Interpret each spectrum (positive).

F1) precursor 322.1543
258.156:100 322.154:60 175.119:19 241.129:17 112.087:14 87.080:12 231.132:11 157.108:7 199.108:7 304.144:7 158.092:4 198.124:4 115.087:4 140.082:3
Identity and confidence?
Ion C11H24N5O4S+, likely [M+H]+ of C11H23N5O4S; structure open. It comes off at 39 s.

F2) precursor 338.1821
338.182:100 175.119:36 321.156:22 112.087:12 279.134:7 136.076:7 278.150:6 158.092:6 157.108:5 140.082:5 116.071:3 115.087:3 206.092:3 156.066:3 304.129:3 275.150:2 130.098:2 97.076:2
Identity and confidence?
Ion C15H24N5O4+, likely [M+H]+ of C15H23N5O4; structure open. It comes off at 42 s.
Ranked candidates for C15H23N5O4 [M+H]+: Arginyltyrosine, N=C(N)NCCCC(N)C(=O)NC(Cc1ccc(O)cc1)C(=O)O (44%) | Kyotorphin, N=C(N)NCCCC(NC(=O)C(N)Cc1ccc(O)cc1)C(=O)O (25%) | something else (31%)

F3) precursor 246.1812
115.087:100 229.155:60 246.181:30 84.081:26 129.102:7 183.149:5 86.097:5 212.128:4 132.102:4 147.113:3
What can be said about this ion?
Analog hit: H-Lys-Leu-OH | CC(C)CC(NC(=O)C(N)CCCCN)C(=O)O | [M+H]+ | delta -14.0157 | -CH2. Formula C11H23N3O3, [M+H]+. Likely change: one CH2 fewer (demethylated form or lower homolog). The link is tentative. It comes off at 43 s.

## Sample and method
Source: Pseudo-nitzschia antarctica
Mass spectrometer: Q Exactive
Material: cell extract
Extract: 20% methanol
Method: Q Exactive, positive mode, top5 DDA
Study: Pseudonitzschia Cell Extracts 191228
